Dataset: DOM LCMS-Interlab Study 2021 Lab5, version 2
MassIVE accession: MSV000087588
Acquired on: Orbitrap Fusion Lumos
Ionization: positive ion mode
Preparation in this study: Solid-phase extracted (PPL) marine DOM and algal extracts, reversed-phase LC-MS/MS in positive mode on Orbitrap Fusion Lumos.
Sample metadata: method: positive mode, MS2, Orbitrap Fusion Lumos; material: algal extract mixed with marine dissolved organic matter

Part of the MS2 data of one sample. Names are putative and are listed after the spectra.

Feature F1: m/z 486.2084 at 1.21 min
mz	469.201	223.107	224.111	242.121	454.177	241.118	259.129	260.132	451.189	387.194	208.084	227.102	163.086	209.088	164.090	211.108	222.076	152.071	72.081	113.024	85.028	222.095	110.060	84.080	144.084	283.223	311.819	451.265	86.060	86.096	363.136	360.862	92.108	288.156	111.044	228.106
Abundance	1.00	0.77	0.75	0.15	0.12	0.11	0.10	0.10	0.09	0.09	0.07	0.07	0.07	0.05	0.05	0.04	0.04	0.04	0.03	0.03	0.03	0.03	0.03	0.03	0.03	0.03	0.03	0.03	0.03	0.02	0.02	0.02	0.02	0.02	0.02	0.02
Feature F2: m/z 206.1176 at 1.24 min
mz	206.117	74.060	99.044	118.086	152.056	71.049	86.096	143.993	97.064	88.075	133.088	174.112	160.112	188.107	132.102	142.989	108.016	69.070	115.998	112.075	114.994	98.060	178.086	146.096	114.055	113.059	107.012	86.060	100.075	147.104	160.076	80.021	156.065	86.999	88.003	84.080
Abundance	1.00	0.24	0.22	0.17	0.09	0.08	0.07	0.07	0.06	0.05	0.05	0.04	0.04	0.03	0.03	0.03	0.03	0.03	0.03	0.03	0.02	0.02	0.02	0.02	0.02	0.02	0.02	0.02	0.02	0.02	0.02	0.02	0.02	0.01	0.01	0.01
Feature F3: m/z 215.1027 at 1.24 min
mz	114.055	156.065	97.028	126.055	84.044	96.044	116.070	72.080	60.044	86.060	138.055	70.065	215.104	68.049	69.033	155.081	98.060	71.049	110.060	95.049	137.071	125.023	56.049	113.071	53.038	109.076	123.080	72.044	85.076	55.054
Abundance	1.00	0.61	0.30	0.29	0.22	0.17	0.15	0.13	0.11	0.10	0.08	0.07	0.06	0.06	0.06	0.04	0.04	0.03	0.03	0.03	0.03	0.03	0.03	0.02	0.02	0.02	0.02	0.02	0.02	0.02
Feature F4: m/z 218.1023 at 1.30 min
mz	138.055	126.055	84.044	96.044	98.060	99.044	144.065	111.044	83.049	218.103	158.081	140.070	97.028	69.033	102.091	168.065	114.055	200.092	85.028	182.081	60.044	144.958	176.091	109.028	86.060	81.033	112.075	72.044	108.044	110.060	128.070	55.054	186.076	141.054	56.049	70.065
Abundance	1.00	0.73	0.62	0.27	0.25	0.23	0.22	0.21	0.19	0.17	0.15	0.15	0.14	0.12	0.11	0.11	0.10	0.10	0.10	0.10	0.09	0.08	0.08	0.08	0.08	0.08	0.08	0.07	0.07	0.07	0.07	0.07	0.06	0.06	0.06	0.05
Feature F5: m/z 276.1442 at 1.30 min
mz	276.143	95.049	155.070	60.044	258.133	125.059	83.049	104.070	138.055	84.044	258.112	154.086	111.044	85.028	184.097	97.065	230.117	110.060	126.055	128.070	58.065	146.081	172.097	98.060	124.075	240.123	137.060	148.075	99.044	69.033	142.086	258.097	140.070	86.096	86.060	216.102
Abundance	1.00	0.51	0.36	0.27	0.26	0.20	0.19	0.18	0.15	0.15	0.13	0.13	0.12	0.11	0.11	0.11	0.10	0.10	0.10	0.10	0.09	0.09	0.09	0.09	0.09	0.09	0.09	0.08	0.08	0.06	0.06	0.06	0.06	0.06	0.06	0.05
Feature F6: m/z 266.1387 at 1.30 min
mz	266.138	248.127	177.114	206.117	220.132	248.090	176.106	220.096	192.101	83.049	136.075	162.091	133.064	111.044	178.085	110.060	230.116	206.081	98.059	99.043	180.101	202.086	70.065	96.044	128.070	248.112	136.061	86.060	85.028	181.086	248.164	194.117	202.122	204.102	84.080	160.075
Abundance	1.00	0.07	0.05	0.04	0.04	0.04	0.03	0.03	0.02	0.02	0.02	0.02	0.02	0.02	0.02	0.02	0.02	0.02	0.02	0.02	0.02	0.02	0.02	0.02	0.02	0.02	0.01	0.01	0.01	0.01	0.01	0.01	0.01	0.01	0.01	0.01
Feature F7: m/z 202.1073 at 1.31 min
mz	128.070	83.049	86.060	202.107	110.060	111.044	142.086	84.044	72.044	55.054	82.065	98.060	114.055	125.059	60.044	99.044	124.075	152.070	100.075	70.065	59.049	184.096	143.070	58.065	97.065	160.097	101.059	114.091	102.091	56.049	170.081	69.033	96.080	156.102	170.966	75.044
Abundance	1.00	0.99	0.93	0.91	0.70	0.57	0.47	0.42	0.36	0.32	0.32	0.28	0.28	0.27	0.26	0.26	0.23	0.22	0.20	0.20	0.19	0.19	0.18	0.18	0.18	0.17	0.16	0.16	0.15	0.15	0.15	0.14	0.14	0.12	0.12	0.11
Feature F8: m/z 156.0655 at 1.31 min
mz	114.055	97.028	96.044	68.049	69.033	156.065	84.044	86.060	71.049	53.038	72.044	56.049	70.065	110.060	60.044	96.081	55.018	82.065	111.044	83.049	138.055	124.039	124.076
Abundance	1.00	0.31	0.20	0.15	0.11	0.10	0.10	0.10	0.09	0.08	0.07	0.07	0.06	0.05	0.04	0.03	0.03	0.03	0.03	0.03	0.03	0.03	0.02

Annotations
F1 (486.2084): Not annotated.
F2 (206.1176): Composition C12H16NO2+; not identified further.
Assigned peaks: m/z 69.070 C5H9+; m/z 71.049 C4H7O+; m/z 74.060 C3H8NO+; m/z 84.080 C5H10N+; m/z 86.060 C4H8NO+; m/z 86.096 C5H12N+; m/z 88.075 C4H10NO+; m/z 97.064 C6H9O+; m/z 98.060 C5H8NO+; m/z 99.044 C5H7O2+; m/z 100.075 C5H10NO+; m/z 112.075 C6H10NO+ (C6H6O lost); m/z 113.059 C6H9O2+ (C6H7N lost); m/z 114.055 C5H8NO2+ (C7H8 lost); m/z 118.086 C5H12NO2+ (C7H4 lost); m/z 146.096 C10H12N+ (C2H4O2 lost); m/z 160.076 C10H10NO+ (C2H6O lost); m/z 160.112 C11H14N+ (CH2O2 lost); m/z 178.086 C10H12NO2+ (C2H4 lost); m/z 188.107 C12H14NO+ (H2O lost); m/z 206.117 precursor
F3 (215.1027): Composition C9H15N2O4+; not identified further.
Assigned peaks: m/z 60.044 C2H6NO+; m/z 68.049 C4H6N+; m/z 69.033 C4H5O+; m/z 70.065 C4H8N+; m/z 72.080 C4H10N+; m/z 84.044 C4H6NO+; m/z 86.060 C4H8NO+; m/z 96.044 C5H6NO+; m/z 97.028 C5H5O2+; m/z 98.060 C5H8NO+; m/z 114.055 C5H8NO2+; m/z 116.070 C5H10NO2+ (C4H5NO2 lost); m/z 126.055 C6H8NO2+ (C3H7NO2 lost); m/z 138.055 C7H8NO2+ (C2H7NO2 lost); m/z 155.081 C7H11N2O2+ (C2H4O2 lost); m/z 156.065 C7H10NO3+ (C2H5NO lost); m/z 215.104 precursor
F4 (218.1023): Composition C9H16NO5+; not identified further.
Assigned peaks: m/z 55.054 C4H7+; m/z 56.049 C3H6N+; m/z 60.044 C2H6NO+; m/z 69.033 C4H5O+; m/z 70.065 C4H8N+; m/z 72.044 C3H6NO+; m/z 81.033 C5H5O+; m/z 83.049 C5H7O+; m/z 84.044 C4H6NO+; m/z 85.028 C4H5O2+; m/z 86.060 C4H8NO+; m/z 96.044 C5H6NO+; m/z 97.028 C5H5O2+; m/z 98.060 C5H8NO+; m/z 99.044 C5H7O2+; m/z 102.091 C5H12NO+; m/z 108.044 C6H6NO+; m/z 109.028 C6H5O2+; m/z 110.060 C6H8NO+; m/z 111.044 C6H7O2+; m/z 112.075 C6H10NO+; m/z 114.055 C5H8NO2+; m/z 126.055 C6H8NO2+ (C3H8O3 lost); m/z 128.070 C6H10NO2+ (C3H6O3 lost); m/z 138.055 C7H8NO2+ (C2H8O3 lost); m/z 140.070 C7H10NO2+ (C2H6O3 lost); m/z 141.054 C7H9O3+ (C2H7NO2 lost); m/z 144.065 C6H10NO3+ (C3H6O2 lost); m/z 158.081 C7H12NO3+ (C2H4O2 lost); m/z 168.065 C8H10NO3+ (CH6O2 lost); m/z 176.091 C7H14NO4+ (C2H2O lost); m/z 182.081 C9H12NO3+ (2 H2O lost); m/z 186.076 C8H12NO4+ (CH4O lost); m/z 200.092 C9H14NO4+ (H2O lost); m/z 218.103 precursor
F5 (276.1442): Composition C12H22NO6+; not identified further.
Assigned peaks: m/z 58.065 C3H8N+; m/z 60.044 C2H6NO+; m/z 69.033 C4H5O+; m/z 83.049 C5H7O+; m/z 84.044 C4H6NO+; m/z 85.028 C4H5O2+; m/z 86.060 C4H8NO+; m/z 86.096 C5H12N+; m/z 95.049 C6H7O+; m/z 97.065 C6H9O+; m/z 98.060 C5H8NO+; m/z 99.044 C5H7O2+; m/z 104.070 C4H10NO2+; m/z 110.060 C6H8NO+; m/z 111.044 C6H7O2+; m/z 124.075 C7H10NO+; m/z 125.059 C7H9O2+; m/z 126.055 C6H8NO2+; m/z 128.070 C6H10NO2+; m/z 137.060 C8H9O2+; m/z 138.055 C7H8NO2+; m/z 140.070 C7H10NO2+; m/z 142.086 C7H12NO2+; m/z 146.081 C6H12NO3+; m/z 148.075 C9H10NO+; m/z 154.086 C8H12NO2+; m/z 155.070 C8H11O3+; m/z 172.097 C8H14NO3+; m/z 184.097 C9H14NO3+ (C3H8O3 lost); m/z 240.123 C12H18NO4+ (2 H2O lost); m/z 258.133 C12H20NO5+ (H2O lost); m/z 276.143 precursor
F6 (266.1387): Composition C14H20NO4+; not identified further.
Assigned peaks: m/z 70.065 C4H8N+; m/z 83.049 C5H7O+; m/z 84.080 C5H10N+; m/z 85.028 C4H5O2+; m/z 86.060 C4H8NO+; m/z 96.044 C5H6NO+; m/z 98.059 C5H8NO+; m/z 99.043 C5H7O2+; m/z 110.060 C6H8NO+; m/z 111.044 C6H7O2+; m/z 128.070 C6H10NO2+; m/z 133.064 C9H9O+; m/z 136.075 C8H10NO+; m/z 160.075 C10H10NO+; m/z 162.091 C10H12NO+; m/z 176.106 C11H14NO+ (C3H6O3 lost); m/z 178.085 C10H12NO2+ (C4H8O2 lost); m/z 180.101 C10H14NO2+ (C4H6O2 lost); m/z 181.086 C10H13O3+ (C4H7NO lost); m/z 192.101 C11H14NO2+ (C3H6O2 lost); m/z 194.117 C11H16NO2+ (C3H4O2 lost); m/z 202.086 C12H12NO2+ (C2H8O2 lost); m/z 202.122 C13H16NO+ (CH2O2 + H2O lost); m/z 204.102 C12H14NO2+ (C2H6O2 lost); m/z 206.081 C11H12NO3+ (C3H8O lost); m/z 206.117 C12H16NO2+ (C2H4O2 lost); m/z 220.096 C12H14NO3+ (C2H6O lost); m/z 220.132 C13H18NO2+ (CH2O2 lost); m/z 230.116 C14H16NO2+ (2 H2O lost); m/z 248.127 C14H18NO3+ (H2O lost); m/z 266.138 precursor
F7 (202.1073): Composition C9H16NO4+; not identified further.
Assigned peaks: m/z 55.054 C4H7+; m/z 56.049 C3H6N+; m/z 58.065 C3H8N+; m/z 59.049 C3H7O+; m/z 60.044 C2H6NO+; m/z 69.033 C4H5O+; m/z 70.065 C4H8N+; m/z 72.044 C3H6NO+; m/z 75.044 C3H7O2+; m/z 82.065 C5H8N+; m/z 83.049 C5H7O+; m/z 84.044 C4H6NO+; m/z 86.060 C4H8NO+; m/z 96.080 C6H10N+; m/z 97.065 C6H9O+; m/z 98.060 C5H8NO+; m/z 99.044 C5H7O2+; m/z 100.075 C5H10NO+; m/z 101.059 C5H9O2+; m/z 102.091 C5H12NO+; m/z 110.060 C6H8NO+ (C3H8O3 lost); m/z 111.044 C6H7O2+ (C3H9NO2 lost); m/z 114.055 C5H8NO2+ (C4H8O2 lost); m/z 114.091 C6H12NO+ (C3H4O3 lost); m/z 124.075 C7H10NO+ (C2H6O3 lost); m/z 125.059 C7H9O2+ (C2H7NO2 lost); m/z 128.070 C6H10NO2+ (C3H6O2 lost); m/z 142.086 C7H12NO2+ (C2H4O2 lost); m/z 143.070 C7H11O3+ (C2H5NO lost); m/z 152.070 C8H10NO2+ (CH6O2 lost); m/z 156.102 C8H14NO2+ (CH2O2 lost); m/z 160.097 C7H14NO3+ (C2H2O lost); m/z 170.081 C8H12NO3+ (CH4O lost); m/z 184.096 C9H14NO3+ (H2O lost); m/z 202.107 precursor
F8 (156.0655): Composition C7H10NO3+; not identified further.
Assigned peaks: m/z 53.038 C4H5+; m/z 56.049 C3H6N+; m/z 60.044 C2H6NO+ (C5H4O2 lost); m/z 68.049 C4H6N+ (C3H4O3 lost); m/z 69.033 C4H5O+ (C3H5NO2 lost); m/z 70.065 C4H8N+ (C3H2O3 lost); m/z 71.049 C4H7O+ (C3H3NO2 lost); m/z 72.044 C3H6NO+ (C4H4O2 lost); m/z 84.044 C4H6NO+ (C3H4O2 lost); m/z 86.060 C4H8NO+ (C3H2O2 lost); m/z 96.044 C5H6NO+ (C2H4O2 lost); m/z 97.028 C5H5O2+ (C2H5NO lost); m/z 110.060 C6H8NO+ (CH2O2 lost); m/z 114.055 C5H8NO2+ (C2H2O lost); m/z 156.065 precursor
